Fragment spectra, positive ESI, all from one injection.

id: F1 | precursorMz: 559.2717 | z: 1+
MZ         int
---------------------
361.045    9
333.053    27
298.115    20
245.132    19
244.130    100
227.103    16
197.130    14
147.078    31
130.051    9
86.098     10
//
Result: C23H39N6O10+; most likely C23H38N6O10 as [M+H]+. No structure assigned. Class: Polypeptides. RT = 130 s.
Peak assignments: 86.098 = C5H12N+; 130.051 = C5H8NO3+; 147.078 = C5H11N2O3+; 197.130 = C10H17N2O2+; 244.130 = C10H18N3O4+; 333.053 = C11H13N2O10+

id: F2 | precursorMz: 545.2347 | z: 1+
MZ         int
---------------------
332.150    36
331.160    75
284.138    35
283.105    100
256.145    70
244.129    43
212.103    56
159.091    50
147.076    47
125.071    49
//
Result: C25H33N6O8+; most likely C25H32N6O8 as [M+H]+. No structure assigned. Class: Polypeptides. RT = 138 s.
Peak assignments: 125.071 = C6H9N2O+; 147.076 = C5H11N2O3+; 159.091 = C10H11N2+; 212.103 = C9H14N3O3+; 244.129 = C10H18N3O4+; 256.145 = C15H18N3O+

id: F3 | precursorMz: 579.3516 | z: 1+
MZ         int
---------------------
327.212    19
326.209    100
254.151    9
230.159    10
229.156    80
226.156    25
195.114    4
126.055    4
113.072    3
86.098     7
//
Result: C28H47N6O7+; most likely C28H46N6O7 as [M+H]+. No structure assigned. Class: Polypeptides. RT = 230 s.
Peak assignments: 86.098 = C5H12N+; 126.055 = C6H8NO2+; 195.114 = C10H15N2O2+; 226.156 = C11H20N3O2+; 229.156 = C11H21N2O3+; 254.151 = C12H20N3O3+

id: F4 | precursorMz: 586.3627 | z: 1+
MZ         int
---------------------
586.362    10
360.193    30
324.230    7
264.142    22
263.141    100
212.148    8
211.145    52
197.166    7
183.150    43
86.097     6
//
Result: C31H48N5O6+; most likely C31H47N5O6 as [M+H]+. No structure assigned. RT = 255 s.
Possible structures for C31H47N5O6 [M+H]+ (probability): CC(C)CC(N)C(=O)N1CCCC1C(=O)NC(CC(C)C)C(=O)N1CCCC1C(=O)NC(Cc1ccccc1)C(=O)O, p=10%; CCC(C)C(NC(=O)C1CCCN1C(=O)C(N)CC(C)C)C(=O)N1CCCC1C(=O)NC(Cc1ccccc1)C(=O)O (in silico), p=3%; other, p=87%
Peak assignments: 86.097 = C5H12N+; 183.150 = C10H19N2O+; 197.166 = C11H21N2O+; 211.145 = C11H19N2O2+; 360.193 = C19H26N3O4+; 586.362 = C31H48N5O6+ (precursor)

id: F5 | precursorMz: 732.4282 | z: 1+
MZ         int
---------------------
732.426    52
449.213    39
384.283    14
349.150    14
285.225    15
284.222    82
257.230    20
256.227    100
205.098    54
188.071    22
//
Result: C36H58N7O9+; most likely C36H57N7O9 as [M+H]+. No structure assigned. Class: Polypeptides. RT = 295 s.
Peak assignments: 188.071 = C11H10NO2+; 205.098 = C11H13N2O2+; 732.426 = C36H58N7O9+ (precursor)

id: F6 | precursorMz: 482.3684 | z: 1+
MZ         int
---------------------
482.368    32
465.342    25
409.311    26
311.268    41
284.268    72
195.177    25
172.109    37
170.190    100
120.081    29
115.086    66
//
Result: C25H48N5O4+; most likely C25H47N5O4 as [M+H]+. No structure assigned. Class: Carboxylic acids and derivatives. RT = 312 s.
Possible structures for C25H47N5O4 [M+H]+ (probability): Rhodopeptin C1, CCC(C)CCCCCCC1CC(=O)NCC(=O)NC(CCCN)C(=O)NC(C(C)C)C(=O)N1, p=11%; other, p=89%
Peak assignments: 115.086 = C5H11N2O+; 120.081 = C8H10N+; 170.190 = C11H24N+; 172.109 = C7H14N3O2+; 195.177 = C13H23O+; 284.268 = C16H34N3O+; 311.268 = C18H35N2O2+; 409.311 = C23H41N2O4+; 465.342 = C25H45N4O4+; 482.368 = C25H48N5O4+ (precursor)

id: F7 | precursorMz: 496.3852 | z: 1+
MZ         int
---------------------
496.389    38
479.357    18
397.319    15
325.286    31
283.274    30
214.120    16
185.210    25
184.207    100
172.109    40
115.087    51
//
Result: C26H50N5O4+; most likely C26H49N5O4 as [M+H]+. No structure assigned. Class: Carboxylic acids and derivatives. RT = 330 s.
Possible structures for C26H49N5O4 [M+H]+ (probability): CCCCCCCCCCCC1CC(=O)NCC(=O)NC(CCCN)C(=O)NC(C(C)C)C(=O)N1, p=5%; Rhodopeptin C3, CC(C)CCCCCCCCC1CC(=O)NCC(=O)NC(CCCN)C(=O)NC(C(C)C)C(=O)N1, p=5%; other, p=90%
Peak assignments: 115.087 = C5H11N2O+; 172.109 = C7H14N3O2+; 184.207 = C12H26N+; 214.120 = C9H16N3O3+; 283.274 = C17H35N2O+; 397.319 = C21H41N4O3+; 479.357 = C26H47N4O4+; 496.389 = C26H50N5O4+ (precursor)

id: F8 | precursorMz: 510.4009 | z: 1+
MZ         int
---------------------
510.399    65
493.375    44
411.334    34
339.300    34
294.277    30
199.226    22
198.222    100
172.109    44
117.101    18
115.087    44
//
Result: C27H52N5O4+; most likely C27H51N5O4 as [M+H]+. No structure assigned. Class: Carboxylic acids and derivatives. RT = 342 s.
Possible structures for C27H51N5O4 [M+H]+ (probability): Rhodopeptin C4, CCC(C)CCCCCCCCC1CC(=O)NCC(=O)NC(CCCN)C(=O)NC(C(C)C)C(=O)N1, p=8%; CC(C)CCCCCCCCCC1CC(=O)NCC(=O)NC(CCCN)C(=O)NC(C(C)C)C(=O)N1 (in silico), p=3%; other, p=89%
Peak assignments: 115.087 = C5H11N2O+; 117.101 = C5H13N2O+; 172.109 = C7H14N3O2+; 198.222 = C13H28N+; 294.277 = C19H36NO+; 339.300 = C20H39N2O2+; 411.334 = C22H43N4O3+; 493.375 = C27H49N4O4+; 510.399 = C27H52N5O4+ (precursor)

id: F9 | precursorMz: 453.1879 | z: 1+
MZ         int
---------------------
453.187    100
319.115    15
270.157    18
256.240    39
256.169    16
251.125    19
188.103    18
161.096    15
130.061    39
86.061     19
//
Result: The ion is C24H30NaO7+. Another ion of the same compound would help confirm this. RT = 351 s.
Peak assignments: 161.096 = C11H13O+; 453.187 = C24H30NaO7+ (precursor)

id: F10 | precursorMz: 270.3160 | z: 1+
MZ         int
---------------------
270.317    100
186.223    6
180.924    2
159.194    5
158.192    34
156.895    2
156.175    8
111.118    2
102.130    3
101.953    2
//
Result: The ion is C18H40N+. Class: Organonitrogen compounds. RT = 369 s.
Peak assignments: 111.118 = C8H15+; 156.175 = C10H22N+; 158.192 = C10H24N+; 186.223 = C12H28N+; 270.317 = C18H40N+ (precursor)

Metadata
Source given for the study: environmental samples
Acquired on: maXis
Preparation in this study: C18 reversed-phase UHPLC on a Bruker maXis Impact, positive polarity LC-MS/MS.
Material: bacterial isolate
Setting: cave
Data set: Cave Bacteria Metabolic Profiling
Keywords: Cave Bacteria
Repository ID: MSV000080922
